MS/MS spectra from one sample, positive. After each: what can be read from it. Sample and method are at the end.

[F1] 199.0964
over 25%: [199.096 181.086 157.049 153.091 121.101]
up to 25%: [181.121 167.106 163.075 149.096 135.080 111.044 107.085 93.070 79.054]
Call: Likely formula C10H14O4 ([M+H]+, ion C10H15O4+). Retention 3.4 min.
Peak assignments: 79.054 C6H7+ | 93.070 C7H9+ | 107.085 C8H11+ (C2H4O4 lost) | 111.044 C6H7O2+ (C4H8O2 lost) | 135.080 C9H11O+ (CH2O2 + H2O lost) | 153.091 C9H13O2+ (CH2O2 lost) | 157.049 C7H9O4+ (C3H6 lost) | 163.075 C10H11O2+ (2 H2O lost) | 181.086 C10H13O3+ (H2O lost) | 199.096 precursor

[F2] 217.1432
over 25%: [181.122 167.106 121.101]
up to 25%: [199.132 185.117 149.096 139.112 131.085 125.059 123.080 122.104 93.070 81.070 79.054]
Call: Composition C11H21O4+; not identified further. Retention 3.4 min.
Peak assignments: 79.054 C6H7+ | 93.070 C7H9+ | 123.080 C8H11O+ (C3H10O3 lost) | 139.112 C9H15O+ (C2H6O3 lost) | 149.096 C10H13O+ (CH8O3 lost) | 167.106 C10H15O2+ (CH6O2 lost) | 181.122 C11H17O2+ (2 H2O lost) | 185.117 C10H17O3+ (CH4O lost) | 199.132 C11H19O3+ (H2O lost)

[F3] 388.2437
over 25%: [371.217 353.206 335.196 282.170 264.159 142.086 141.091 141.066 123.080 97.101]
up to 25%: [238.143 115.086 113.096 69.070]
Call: Likely formula C18H30N2O6 ([M+NH4]+, ion C18H34N3O6+). Retention 3.4 min.
Peak assignments: 69.070 C5H9+ | 97.101 C7H13+ | 113.096 C7H13O+ | 115.086 C5H11N2O+ | 123.080 C8H11O+ | 141.066 C6H9N2O2+ | 141.091 C8H13O2+ | 142.086 C7H12NO2+ | 238.143 C13H20NO3+ | 264.159 C15H22NO3+ | 282.170 C15H24NO4+ | 335.196 C18H27N2O4+ (2 H2O + NH3 lost) | 353.206 C18H29N2O5+ (H2O + NH3 lost) | 371.217 C18H31N2O6+ (NH3 lost)

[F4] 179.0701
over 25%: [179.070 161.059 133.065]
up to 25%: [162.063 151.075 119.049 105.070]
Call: Composition C10H11O3+; not identified further. Class: Cinnamic acids and derivatives. Retention 3.4 min.
Peak assignments: 105.070 C8H9+ (C2H2O3 lost) | 133.065 C9H9O+ (CH2O2 lost) | 151.075 C9H11O2+ (CO lost) | 161.059 C10H9O2+ (H2O lost) | 179.070 precursor

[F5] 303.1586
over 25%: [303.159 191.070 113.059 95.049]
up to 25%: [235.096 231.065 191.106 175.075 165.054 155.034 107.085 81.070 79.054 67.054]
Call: Composition C18H23O4+; not identified further. Retention 3.5 min.
Peak assignments: 67.054 C5H7+ | 79.054 C6H7+ | 81.070 C6H9+ | 95.049 C6H7O+ | 107.085 C8H11+ | 113.059 C6H9O2+ | 155.034 C7H7O4+ | 165.054 C9H9O3+ | 175.075 C11H11O2+ | 191.070 C11H11O3+ | 191.106 C12H15O2+ | 231.065 C13H11O4+ (C5H12 lost) | 235.096 C13H15O4+ (C5H8 lost) | 303.159 precursor

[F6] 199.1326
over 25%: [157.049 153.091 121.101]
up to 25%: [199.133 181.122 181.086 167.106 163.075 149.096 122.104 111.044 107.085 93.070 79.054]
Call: Composition C11H19O3+; not identified further. Possibly an in-source product of F2. Retention 3.4 min.
Peak assignments: 79.054 C6H7+ | 93.070 C7H9+ | 107.085 C8H11+ (C3H8O3 lost) | 111.044 C6H7O2+ (C5H12O lost) | 149.096 C10H13O+ (CH6O2 lost) | 153.091 C9H13O2+ (C2H6O lost) | 167.106 C10H15O2+ (CH4O lost) | 181.122 C11H17O2+ (H2O lost) | 199.133 precursor

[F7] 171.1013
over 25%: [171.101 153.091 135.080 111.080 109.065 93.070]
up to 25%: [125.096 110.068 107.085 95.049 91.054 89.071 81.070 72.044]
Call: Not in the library, but it fragments like a known compound (CC=CC(CC(=O)O)CC(=O)O) offset by -1.9793 = +CH2 -O. 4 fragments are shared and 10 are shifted. Formula C9H14O3, [M+H]+. The link is tentative. Retention 3.4 min.
Peak assignments: 81.070 C6H9+ (C3H6O3 lost) | 91.054 C7H7+ (C2H8O3 lost) | 93.070 C7H9+ (C2H6O3 lost) | 95.049 C6H7O+ (C3H8O2 lost) | 107.085 C8H11+ (CH2O2 + H2O lost) | 109.065 C7H9O+ (C2H6O2 lost) | 111.080 C7H11O+ (C2H4O2 lost) | 125.096 C8H13O+ (CH2O2 lost) | 135.080 C9H11O+ (2 H2O lost) | 153.091 C9H13O2+ (H2O lost) | 171.101 precursor

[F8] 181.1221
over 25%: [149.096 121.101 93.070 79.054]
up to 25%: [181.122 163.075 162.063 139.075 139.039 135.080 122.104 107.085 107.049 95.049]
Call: Composition C11H17O2+; not identified further. Co-elutes with F2, which gives this ion as a fragment: possibly formed in the source. Retention 3.4 min.
Peak assignments: 79.054 C6H7+ | 93.070 C7H9+ (C4H8O2 lost) | 95.049 C6H7O+ (C5H10O lost) | 107.085 C8H11+ (C3H6O2 lost) | 135.080 C9H11O+ (C2H6O lost) | 139.075 C8H11O2+ (C3H6 lost) | 149.096 C10H13O+ (CH4O lost) | 181.122 precursor

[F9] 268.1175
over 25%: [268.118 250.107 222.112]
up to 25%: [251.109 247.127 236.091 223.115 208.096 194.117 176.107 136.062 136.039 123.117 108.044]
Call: Likely formula C13H17NO5 ([M+H]+, ion C13H18NO5+). Retention 3.4 min.
Peak assignments: 108.044 C6H6NO+ | 123.117 C9H15+ | 136.039 C7H6NO2+ | 176.107 C11H14NO+ (C2H4O4 lost) | 194.117 C11H16NO2+ (C2H2O3 lost) | 208.096 C11H14NO3+ (C2H4O2 lost) | 222.112 C12H16NO3+ (CH2O2 lost) | 236.091 C12H14NO4+ (CH4O lost) | 250.107 C13H16NO4+ (H2O lost) | 268.118 precursor

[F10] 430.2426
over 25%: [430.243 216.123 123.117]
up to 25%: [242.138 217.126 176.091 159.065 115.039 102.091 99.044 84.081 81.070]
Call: Composition C21H36NO8+; not identified further. Class: Carboxylic acids and derivatives. Retention 3.4 min.
Peak assignments: 81.070 C6H9+ | 84.081 C5H10N+ | 102.091 C5H12NO+ | 115.039 C5H7O3+ | 123.117 C9H15+ | 159.065 C7H11O4+ | 176.091 C7H14NO4+ | 216.123 C10H18NO4+ | 242.138 C12H20NO4+ | 430.243 precursor

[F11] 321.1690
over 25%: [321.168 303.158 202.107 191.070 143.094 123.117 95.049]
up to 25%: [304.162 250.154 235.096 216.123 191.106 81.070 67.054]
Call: Likely formula C18H24O5 ([M+H]+, ion C18H25O5+). Retention 3.5 min.
Peak assignments: 67.054 C5H7+ | 81.070 C6H9+ | 95.049 C6H7O+ | 123.117 C9H15+ | 191.070 C11H11O3+ | 191.106 C12H15O2+ | 235.096 C13H15O4+ (C5H10O lost) | 303.158 C18H23O4+ (H2O lost) | 321.168 precursor

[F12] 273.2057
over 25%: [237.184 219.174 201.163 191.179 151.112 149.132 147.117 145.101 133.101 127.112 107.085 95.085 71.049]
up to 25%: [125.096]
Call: Likely formula C15H28O4 ([M+H]+, ion C15H29O4+). Retention 3.4 min.
Peak assignments: 71.049 C4H7O+ | 95.085 C7H11+ | 107.085 C8H11+ | 125.096 C8H13O+ | 127.112 C8H15O+ | 133.101 C10H13+ | 145.101 C11H13+ | 147.117 C11H15+ | 149.132 C11H17+ | 191.179 C14H23+ (CH6O4 lost) | 201.163 C15H21+ (H8O4 lost) | 219.174 C15H23O+ (3 H2O lost) | 237.184 C15H25O2+ (2 H2O lost)

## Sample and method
Species: Alternaria
Instrument: Q Exactive
Time: 3 weeks
Method: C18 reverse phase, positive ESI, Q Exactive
Material: fungal culture extract
Extract: ethyl acetate
Project: Chemical and Genetic Fungal Diversity
